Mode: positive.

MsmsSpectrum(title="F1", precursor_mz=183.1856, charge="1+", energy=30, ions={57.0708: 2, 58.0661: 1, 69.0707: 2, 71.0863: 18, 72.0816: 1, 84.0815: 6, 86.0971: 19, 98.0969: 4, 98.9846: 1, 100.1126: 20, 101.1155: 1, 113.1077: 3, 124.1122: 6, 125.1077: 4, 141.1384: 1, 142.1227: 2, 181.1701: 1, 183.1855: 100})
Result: Composition C11H23N2+; not identified further. (p = 0.99). tR 11.4 min.
Fragment ions: 183.1855 = precursor | 141.1384 = C8H17N2+ (C3H6 lost) | 125.1077 = C7H13N2+ (C4H10 lost) | 124.1122 = C8H14N+ (C3H9N lost) | 113.1077 = C6H13N2+ (C5H10 lost) | 100.1126 = C6H14N+ (C5H9N lost) | 98.0969 = C6H12N+ (C5H11N lost) | 86.0971 = C5H12N+ (C6H11N lost) | 84.0815 = C5H10N+ (C6H13N lost) | 72.0816 = C4H10N+ (C7H13N lost) | 71.0863 = C5H11+ (C6H12N2 lost) | 69.0707 = C5H9+ (C6H14N2 lost) | 58.0661 = C3H8N+ (C8H15N lost) | 57.0708 = C4H9+ (C7H14N2 lost)

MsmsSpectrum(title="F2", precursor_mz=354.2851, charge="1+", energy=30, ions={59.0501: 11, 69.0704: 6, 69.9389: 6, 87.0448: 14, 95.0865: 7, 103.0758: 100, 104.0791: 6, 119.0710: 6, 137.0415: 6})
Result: Ion C17H40NO6+, likely [M+NH4]+ of C17H36O6; structure open. Class: Organooxygen compounds. (p = 0.91). tR 11.4 min.
Ranked candidates for C17H36O6 [M+NH4]+: CCCCOCCOCCOCOCCOCCOCCCC 40% | other 60%
Fragment ions: 119.0710 = C5H11O3+ | 103.0758 = C5H11O2+ | 95.0865 = C7H11+ | 87.0448 = C4H7O2+ | 69.0704 = C5H9+ | 59.0501 = C3H7O+

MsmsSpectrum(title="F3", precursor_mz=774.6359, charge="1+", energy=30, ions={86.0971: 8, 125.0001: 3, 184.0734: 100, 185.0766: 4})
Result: Lipid: PC O-36:1 (C44H88NO7P, [M+H]+). tR 11.4 min.
Fragment ions: 184.0734 = C5H15NO4P+ | 86.0971 = C5H12N+

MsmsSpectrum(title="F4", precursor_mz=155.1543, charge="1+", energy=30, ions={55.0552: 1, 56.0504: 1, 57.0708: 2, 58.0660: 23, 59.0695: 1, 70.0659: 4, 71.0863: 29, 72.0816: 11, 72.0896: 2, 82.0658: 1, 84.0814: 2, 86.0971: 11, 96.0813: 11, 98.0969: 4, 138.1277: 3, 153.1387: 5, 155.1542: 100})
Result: Composition C9H19N2+; not identified further. (p = 0.98). tR 11.4 min.
Fragment ions: 155.1542 = precursor | 138.1277 = C9H16N+ (NH3 lost) | 98.0969 = C6H12N+ (C3H7N lost) | 96.0813 = C6H10N+ (C3H9N lost) | 86.0971 = C5H12N+ (C4H7N lost) | 84.0814 = C5H10N+ (C4H9N lost) | 82.0658 = C5H8N+ (C4H11N lost) | 72.0816 = C4H10N+ (C5H9N lost) | 71.0863 = C5H11+ (C4H8N2 lost) | 70.0659 = C4H8N+ (C5H11N lost) | 58.0660 = C3H8N+ (C6H11N lost) | 57.0708 = C4H9+ (C5H10N2 lost) | 56.0504 = C3H6N+ (C6H13N lost)

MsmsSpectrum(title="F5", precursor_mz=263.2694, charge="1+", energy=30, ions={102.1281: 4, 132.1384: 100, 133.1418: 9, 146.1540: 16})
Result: Composition C14H35N2O2+; not identified further. Class: Organonitrogen compounds. Another ion of the same compound would help confirm this. (p = 0.91). tR 11.4 min.
Fragment ions: 146.1540 = C8H20NO+ (C6H15NO lost) | 132.1384 = C7H18NO+ (C7H17NO lost)

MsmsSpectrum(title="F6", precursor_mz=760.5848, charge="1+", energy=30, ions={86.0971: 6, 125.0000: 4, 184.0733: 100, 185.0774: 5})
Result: Lipid: PC 34:1 (C42H82NO8P, [M+H]+). tR 11.4 min.
Fragment ions: 184.0733 = C5H15NO4P+ | 86.0971 = C5H12N+

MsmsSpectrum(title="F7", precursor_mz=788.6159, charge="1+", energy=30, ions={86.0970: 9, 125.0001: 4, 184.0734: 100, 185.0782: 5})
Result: Lipid: PC 36:1 (C44H86NO8P, [M+H]+). tR 11.5 min.
Fragment ions: 184.0734 = C5H15NO4P+ | 86.0970 = C5H12N+

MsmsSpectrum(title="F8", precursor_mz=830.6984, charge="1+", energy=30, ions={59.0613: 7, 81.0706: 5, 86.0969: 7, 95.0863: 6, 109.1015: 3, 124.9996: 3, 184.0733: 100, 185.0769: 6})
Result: [M+H]+ of PC O-40:1, C48H96NO7P (rule-based lipid annotation). tR 11.5 min.
Fragment ions: 184.0733 = C5H15NO4P+ | 95.0863 = C7H11+ | 86.0969 = C5H12N+ | 81.0706 = C6H9+

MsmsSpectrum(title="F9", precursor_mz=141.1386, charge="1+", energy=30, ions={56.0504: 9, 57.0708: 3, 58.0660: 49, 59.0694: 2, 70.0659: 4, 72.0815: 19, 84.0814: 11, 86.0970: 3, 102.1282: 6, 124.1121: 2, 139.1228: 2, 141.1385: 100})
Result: Ion C8H17N2+, likely [M+H]+ of C8H16N2; structure open. (p = 0.72). tR 11.5 min.
Fragment ions: 141.1385 = precursor | 102.1282 = C6H16N+ (C2HN lost) | 86.0970 = C5H12N+ (C3H5N lost) | 84.0814 = C5H10N+ (C3H7N lost) | 72.0815 = C4H10N+ (C4H7N lost) | 70.0659 = C4H8N+ (C4H9N lost) | 58.0660 = C3H8N+ (C5H9N lost) | 57.0708 = C4H9+ (C4H8N2 lost) | 56.0504 = C3H6N+ (C5H11N lost)

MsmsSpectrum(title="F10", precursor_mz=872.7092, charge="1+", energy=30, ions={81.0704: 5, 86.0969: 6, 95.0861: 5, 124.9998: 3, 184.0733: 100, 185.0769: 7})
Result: phosphatidylcholine; PC 42:1; C50H98NO8P; [M+H]+. tR 11.5 min.
Fragment ions: 184.0733 = C5H15NO4P+ | 95.0861 = C7H11+ | 86.0969 = C5H12N+ | 81.0704 = C6H9+

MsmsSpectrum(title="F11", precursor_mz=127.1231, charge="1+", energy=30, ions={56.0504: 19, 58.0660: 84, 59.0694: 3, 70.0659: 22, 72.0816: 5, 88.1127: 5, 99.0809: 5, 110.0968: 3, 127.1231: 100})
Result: Composition C7H15N2+; not identified further. (p = 0.97). tR 11.5 min.
Fragment ions: 127.1231 = precursor | 110.0968 = C7H12N+ (NH3 lost) | 88.1127 = C5H14N+ (C2HN lost) | 72.0816 = C4H10N+ (C3H5N lost) | 70.0659 = C4H8N+ (C3H7N lost) | 58.0660 = C3H8N+ (C4H7N lost) | 56.0504 = C3H6N+ (C4H9N lost)

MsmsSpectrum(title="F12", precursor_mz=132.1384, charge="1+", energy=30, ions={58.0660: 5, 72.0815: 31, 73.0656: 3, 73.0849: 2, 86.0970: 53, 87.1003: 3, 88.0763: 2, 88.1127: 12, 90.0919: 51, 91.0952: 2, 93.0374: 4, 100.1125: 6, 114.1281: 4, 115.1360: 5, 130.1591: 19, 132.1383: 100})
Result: Composition C7H18NO+; not identified further. Class: Organonitrogen compounds. (p = 0.99). tR 11.5 min.
Fragment ions: 132.1383 = precursor | 114.1281 = C7H16N+ (H2O lost) | 100.1125 = C6H14N+ (CH4O lost) | 90.0919 = C4H12NO+ (C3H6 lost) | 88.1127 = C5H14N+ (C2H4O lost) | 86.0970 = C5H12N+ (C2H6O lost) | 73.0656 = C4H9O+ (C3H9N lost) | 72.0815 = C4H10N+ (C3H8O lost) | 58.0660 = C3H8N+ (C4H10O lost)

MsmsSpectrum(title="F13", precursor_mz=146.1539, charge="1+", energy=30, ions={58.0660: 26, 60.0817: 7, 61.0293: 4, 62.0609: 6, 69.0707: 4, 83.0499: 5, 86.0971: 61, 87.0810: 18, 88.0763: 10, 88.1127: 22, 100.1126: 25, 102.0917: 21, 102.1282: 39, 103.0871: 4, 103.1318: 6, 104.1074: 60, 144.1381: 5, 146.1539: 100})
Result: Composition C8H20NO+; not identified further. Class: Organonitrogen compounds. (p = 0.93). tR 11.5 min.
Fragment ions: 146.1539 = precursor | 104.1074 = C5H14NO+ (C3H6 lost) | 102.1282 = C6H16N+ (C2H4O lost) | 102.0917 = C5H12NO+ (C3H8 lost) | 100.1126 = C6H14N+ (C2H6O lost) | 88.1127 = C5H14N+ (C3H6O lost) | 88.0763 = C4H10NO+ (C4H10 lost) | 87.0810 = C5H11O+ (C3H9N lost) | 86.0971 = C5H12N+ (C3H8O lost) | 69.0707 = C5H9+ (C3H11NO lost) | 62.0609 = C2H8NO+ (C6H12 lost) | 60.0817 = C3H10N+ (C5H10O lost) | 58.0660 = C3H8N+ (C5H12O lost)

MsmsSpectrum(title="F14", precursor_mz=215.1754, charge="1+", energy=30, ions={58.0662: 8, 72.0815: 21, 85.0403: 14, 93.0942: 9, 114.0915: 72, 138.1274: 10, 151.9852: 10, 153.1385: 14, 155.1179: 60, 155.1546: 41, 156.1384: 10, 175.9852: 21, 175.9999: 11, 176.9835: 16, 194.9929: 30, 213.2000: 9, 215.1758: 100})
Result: Ion C11H23N2O2+, likely [M+H]+ of C11H22N2O2; structure open. (p = 0.94). tR 11.6 min.
Ranked candidates for C11H22N2O2 [M+H]+: CC(=O)CC(C)NCCCCNC(C)=O 11% | N-(4-acetamidobutyl)pentanamide, CCCCC(=O)NCCCCNC(C)=O (in silico) 6% | other 83%
Fragment ions: 215.1758 = precursor | 156.1384 = C9H18NO+ (C2H5NO lost) | 155.1546 = C9H19N2+ (C2H4O2 lost) | 155.1179 = C8H15N2O+ (C3H8O lost) | 153.1385 = C9H17N2+ (C2H6O2 lost) | 138.1274 = C9H16N+ (C2H7NO2 lost) | 114.0915 = C6H12NO+ (C5H11NO lost) | 85.0403 = C3H5N2O+ (C8H18O lost) | 72.0815 = C4H10N+ (C7H13NO2 lost) | 58.0662 = C3H8N+ (C8H15NO2 lost)

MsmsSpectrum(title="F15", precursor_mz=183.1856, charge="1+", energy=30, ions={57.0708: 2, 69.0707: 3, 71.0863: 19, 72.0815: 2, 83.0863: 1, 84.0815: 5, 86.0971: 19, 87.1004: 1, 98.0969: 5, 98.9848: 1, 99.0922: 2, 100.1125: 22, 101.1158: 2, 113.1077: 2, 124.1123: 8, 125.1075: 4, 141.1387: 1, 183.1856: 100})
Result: Composition C11H23N2+; not identified further. (p = 0.99). tR 11.6 min.
Fragment ions: 183.1856 = precursor | 141.1387 = C8H17N2+ (C3H6 lost) | 125.1075 = C7H13N2+ (C4H10 lost) | 124.1123 = C8H14N+ (C3H9N lost) | 113.1077 = C6H13N2+ (C5H10 lost) | 100.1125 = C6H14N+ (C5H9N lost) | 99.0922 = C5H11N2+ (C6H12 lost) | 98.0969 = C6H12N+ (C5H11N lost) | 86.0971 = C5H12N+ (C6H11N lost) | 84.0815 = C5H10N+ (C6H13N lost) | 83.0863 = C6H11+ (C5H12N2 lost) | 72.0815 = C4H10N+ (C7H13N lost) | 71.0863 = C5H11+ (C6H12N2 lost) | 69.0707 = C5H9+ (C6H14N2 lost) | 57.0708 = C4H9+ (C7H14N2 lost)

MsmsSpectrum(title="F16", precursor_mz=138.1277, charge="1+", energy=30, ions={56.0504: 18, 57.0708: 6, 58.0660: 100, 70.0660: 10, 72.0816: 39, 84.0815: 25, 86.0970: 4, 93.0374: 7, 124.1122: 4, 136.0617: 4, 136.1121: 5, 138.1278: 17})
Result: Composition C9H16N+; not identified further. (p = 0.99). tR 11.6 min.
Fragment ions: 138.1278 = precursor | 84.0815 = C5H10N+ (C4H6 lost) | 72.0816 = C4H10N+ (C5H6 lost) | 70.0660 = C4H8N+ (C5H8 lost) | 58.0660 = C3H8N+ (C6H8 lost) | 57.0708 = C4H9+ (C5H7N lost) | 56.0504 = C3H6N+ (C6H10 lost)

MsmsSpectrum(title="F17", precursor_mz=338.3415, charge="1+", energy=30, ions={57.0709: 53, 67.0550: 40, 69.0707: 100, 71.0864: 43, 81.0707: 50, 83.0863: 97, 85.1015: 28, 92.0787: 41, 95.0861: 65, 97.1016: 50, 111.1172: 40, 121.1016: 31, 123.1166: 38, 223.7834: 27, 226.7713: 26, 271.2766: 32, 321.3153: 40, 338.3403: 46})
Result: Composition C22H44NO+; not identified further. Class: Fatty Acyls. May be an in-source fragment. (p = 1.00). tR 11.6 min.
Fragment ions: 338.3403 = precursor | 321.3153 = C22H41O+ (NH3 lost) | 123.1166 = C9H15+ | 121.1016 = C9H13+ | 111.1172 = C8H15+ | 97.1016 = C7H13+ | 95.0861 = C7H11+ | 85.1015 = C6H13+ | 83.0863 = C6H11+ | 81.0707 = C6H9+ | 71.0864 = C5H11+ | 69.0707 = C5H9+ | 67.0550 = C5H7+ | 57.0709 = C4H9+

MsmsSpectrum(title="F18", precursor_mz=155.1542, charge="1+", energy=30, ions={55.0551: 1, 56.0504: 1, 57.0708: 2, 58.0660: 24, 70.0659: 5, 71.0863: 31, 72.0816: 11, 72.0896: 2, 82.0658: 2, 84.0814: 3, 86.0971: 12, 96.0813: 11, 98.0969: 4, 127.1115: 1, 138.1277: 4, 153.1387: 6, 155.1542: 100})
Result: Composition C9H19N2+; not identified further. (p = 0.98). tR 11.6 min.
Fragment ions: 155.1542 = precursor | 138.1277 = C9H16N+ (NH3 lost) | 98.0969 = C6H12N+ (C3H7N lost) | 96.0813 = C6H10N+ (C3H9N lost) | 86.0971 = C5H12N+ (C4H7N lost) | 84.0814 = C5H10N+ (C4H9N lost) | 82.0658 = C5H8N+ (C4H11N lost) | 72.0816 = C4H10N+ (C5H9N lost) | 71.0863 = C5H11+ (C4H8N2 lost) | 70.0659 = C4H8N+ (C5H11N lost) | 58.0660 = C3H8N+ (C6H11N lost) | 57.0708 = C4H9+ (C5H10N2 lost)

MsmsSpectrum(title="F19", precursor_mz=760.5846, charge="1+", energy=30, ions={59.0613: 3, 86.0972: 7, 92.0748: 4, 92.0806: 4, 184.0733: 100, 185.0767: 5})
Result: [M+H]+ of PC 34:1, C42H82NO8P (rule-based lipid annotation). Sum composition; the individual chains are not resolved. tR 11.6 min.
Fragment ions: 184.0733 = C5H15NO4P+ | 86.0972 = C5H12N+

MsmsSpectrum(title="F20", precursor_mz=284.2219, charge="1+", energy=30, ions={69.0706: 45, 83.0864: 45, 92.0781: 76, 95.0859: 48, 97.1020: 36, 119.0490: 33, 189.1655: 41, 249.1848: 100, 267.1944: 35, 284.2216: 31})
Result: Composition C16H30NO3+; not identified further. (p = 0.98). tR 11.6 min.
Fragment ions: 284.2216 = precursor | 249.1848 = C16H25O2+ (H2O + NH3 lost) | 189.1655 = C14H21+ (C2H9NO3 lost) | 119.0490 = C8H7O+ (C8H23NO2 lost) | 97.1020 = C7H13+ (C9H17NO3 lost) | 95.0859 = C7H11+ (C9H19NO3 lost) | 83.0864 = C6H11+ | 69.0706 = C5H9+

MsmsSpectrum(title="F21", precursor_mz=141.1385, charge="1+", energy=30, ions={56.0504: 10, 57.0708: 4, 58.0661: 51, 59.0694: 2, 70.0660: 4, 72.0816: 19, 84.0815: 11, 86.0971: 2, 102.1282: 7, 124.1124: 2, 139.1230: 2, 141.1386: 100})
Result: Ion C8H17N2+, likely [M+H]+ of C8H16N2; structure open. (p = 0.72). tR 11.7 min.
Fragment ions: 141.1386 = precursor | 102.1282 = C6H16N+ (C2HN lost) | 86.0971 = C5H12N+ (C3H5N lost) | 84.0815 = C5H10N+ (C3H7N lost) | 72.0816 = C4H10N+ (C4H7N lost) | 70.0660 = C4H8N+ (C4H9N lost) | 58.0661 = C3H8N+ (C5H9N lost) | 57.0708 = C4H9+ (C4H8N2 lost) | 56.0504 = C3H6N+ (C5H11N lost)

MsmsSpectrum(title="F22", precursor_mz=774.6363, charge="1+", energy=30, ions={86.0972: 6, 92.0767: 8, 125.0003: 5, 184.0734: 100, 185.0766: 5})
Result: Lipid: PC O-36:1 (C44H88NO7P, [M+H]+). tR 11.7 min.
Fragment ions: 184.0734 = C5H15NO4P+ | 125.0003 = C2H6O4P+ | 86.0972 = C5H12N+

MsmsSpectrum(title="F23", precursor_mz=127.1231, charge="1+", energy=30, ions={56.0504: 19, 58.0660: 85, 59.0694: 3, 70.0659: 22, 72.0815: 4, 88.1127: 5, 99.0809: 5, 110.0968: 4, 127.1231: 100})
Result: Composition C7H15N2+; not identified further. (p = 0.97). tR 11.7 min.
Fragment ions: 127.1231 = precursor | 110.0968 = C7H12N+ (NH3 lost) | 88.1127 = C5H14N+ (C2HN lost) | 72.0815 = C4H10N+ (C3H5N lost) | 70.0659 = C4H8N+ (C3H7N lost) | 58.0660 = C3H8N+ (C4H7N lost) | 56.0504 = C3H6N+ (C4H9N lost)

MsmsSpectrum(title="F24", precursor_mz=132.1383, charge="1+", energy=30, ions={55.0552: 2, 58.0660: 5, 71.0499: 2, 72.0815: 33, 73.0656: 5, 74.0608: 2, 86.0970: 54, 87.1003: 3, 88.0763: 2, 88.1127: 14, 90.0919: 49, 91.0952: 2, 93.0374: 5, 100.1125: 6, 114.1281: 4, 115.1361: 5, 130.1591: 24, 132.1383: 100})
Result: Composition C7H18NO+; not identified further. Class: Organonitrogen compounds. (p = 0.99). tR 11.7 min.
Fragment ions: 132.1383 = precursor | 114.1281 = C7H16N+ (H2O lost) | 100.1125 = C6H14N+ (CH4O lost) | 90.0919 = C4H12NO+ (C3H6 lost) | 88.1127 = C5H14N+ (C2H4O lost) | 86.0970 = C5H12N+ (C2H6O lost) | 73.0656 = C4H9O+ (C3H9N lost) | 72.0815 = C4H10N+ (C3H8O lost) | 58.0660 = C3H8N+ (C4H10O lost)

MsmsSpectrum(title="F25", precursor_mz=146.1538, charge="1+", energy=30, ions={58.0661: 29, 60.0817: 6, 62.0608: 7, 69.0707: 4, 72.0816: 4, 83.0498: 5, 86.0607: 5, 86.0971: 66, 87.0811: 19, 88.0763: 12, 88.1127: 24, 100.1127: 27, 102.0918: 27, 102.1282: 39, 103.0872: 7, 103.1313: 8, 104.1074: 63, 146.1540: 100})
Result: Composition C8H20NO+; not identified further. Class: Organonitrogen compounds. (p = 0.93). tR 11.7 min.
Fragment ions: 146.1540 = precursor | 104.1074 = C5H14NO+ (C3H6 lost) | 102.1282 = C6H16N+ (C2H4O lost) | 102.0918 = C5H12NO+ (C3H8 lost) | 100.1127 = C6H14N+ (C2H6O lost) | 88.1127 = C5H14N+ (C3H6O lost) | 88.0763 = C4H10NO+ (C4H10 lost) | 87.0811 = C5H11O+ (C3H9N lost) | 86.0971 = C5H12N+ (C3H8O lost) | 72.0816 = C4H10N+ (C4H10O lost) | 69.0707 = C5H9+ (C3H11NO lost) | 62.0608 = C2H8NO+ (C6H12 lost) | 60.0817 = C3H10N+ (C5H10O lost) | 58.0661 = C3H8N+ (C5H12O lost)

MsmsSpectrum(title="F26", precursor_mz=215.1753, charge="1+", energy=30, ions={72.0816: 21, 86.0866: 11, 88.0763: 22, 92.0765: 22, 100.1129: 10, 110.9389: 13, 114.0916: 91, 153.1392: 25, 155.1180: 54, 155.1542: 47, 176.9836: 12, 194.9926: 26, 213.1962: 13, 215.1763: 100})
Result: Ion C11H23N2O2+, likely [M+H]+ of C11H22N2O2; structure open. (p = 0.92). tR 11.8 min.
Ranked candidates for C11H22N2O2 [M+H]+: CC(=O)CC(C)NCCCCNC(C)=O 11% | N-(4-acetamidobutyl)pentanamide, CCCCC(=O)NCCCCNC(C)=O (in silico) 6% | other 83%
Fragment ions: 215.1763 = precursor | 155.1542 = C9H19N2+ (C2H4O2 lost) | 155.1180 = C8H15N2O+ (C3H8O lost) | 153.1392 = C9H17N2+ (C2H6O2 lost) | 114.0916 = C6H12NO+ (C5H11NO lost) | 100.1129 = C6H14N+ (C5H9NO2 lost) | 88.0763 = C4H10NO+ (C7H13NO lost) | 72.0816 = C4H10N+ (C7H13NO2 lost)

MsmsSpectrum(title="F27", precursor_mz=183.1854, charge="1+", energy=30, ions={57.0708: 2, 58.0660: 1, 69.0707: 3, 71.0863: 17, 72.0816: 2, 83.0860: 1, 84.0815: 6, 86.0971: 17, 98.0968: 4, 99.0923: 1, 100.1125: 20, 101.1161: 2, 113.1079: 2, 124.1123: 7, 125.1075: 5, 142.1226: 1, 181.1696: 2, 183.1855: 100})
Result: Composition C11H23N2+; not identified further. (p = 0.99). tR 11.8 min.
Fragment ions: 183.1855 = precursor | 125.1075 = C7H13N2+ (C4H10 lost) | 124.1123 = C8H14N+ (C3H9N lost) | 113.1079 = C6H13N2+ (C5H10 lost) | 100.1125 = C6H14N+ (C5H9N lost) | 99.0923 = C5H11N2+ (C6H12 lost) | 98.0968 = C6H12N+ (C5H11N lost) | 86.0971 = C5H12N+ (C6H11N lost) | 84.0815 = C5H10N+ (C6H13N lost) | 83.0860 = C6H11+ (C5H12N2 lost) | 72.0816 = C4H10N+ (C7H13N lost) | 71.0863 = C5H11+ (C6H12N2 lost) | 69.0707 = C5H9+ (C6H14N2 lost) | 58.0660 = C3H8N+ (C8H15N lost) | 57.0708 = C4H9+ (C7H14N2 lost)

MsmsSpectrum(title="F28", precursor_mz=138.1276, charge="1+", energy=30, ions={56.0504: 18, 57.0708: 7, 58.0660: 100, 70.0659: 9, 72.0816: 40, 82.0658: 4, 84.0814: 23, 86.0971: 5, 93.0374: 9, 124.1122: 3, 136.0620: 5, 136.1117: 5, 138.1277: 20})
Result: Composition C9H16N+; not identified further. (p = 0.99). tR 11.8 min.
Fragment ions: 138.1277 = precursor | 86.0971 = C5H12N+ (C4H4 lost) | 84.0814 = C5H10N+ (C4H6 lost) | 72.0816 = C4H10N+ (C5H6 lost) | 70.0659 = C4H8N+ (C5H8 lost) | 58.0660 = C3H8N+ (C6H8 lost) | 57.0708 = C4H9+ (C5H7N lost) | 56.0504 = C3H6N+ (C6H10 lost)

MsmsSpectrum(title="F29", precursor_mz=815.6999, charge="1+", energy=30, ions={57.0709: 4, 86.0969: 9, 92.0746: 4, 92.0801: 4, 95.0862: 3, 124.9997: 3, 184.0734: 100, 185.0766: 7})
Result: SM 42:1;O2, C47H95N2O6P, [M+H]+; sphingomyelin by its class-specific fragments. tR 11.8 min.
Fragment ions: 184.0734 = C5H15NO4P+ | 86.0969 = C5H12N+

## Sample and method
Organism or sample type: Homo sapiens
Instrument: Thermo Q Exactive Orbitrap
Run details: strain: THP1; material: cultured cells; genotype: IFITM3 overexpression; group: THP1 Oe-IFITM3; chromatography: Reversed phase; ACQUITY UPLC HSS T3 (150 x 2.1mm,1.8um)
Project: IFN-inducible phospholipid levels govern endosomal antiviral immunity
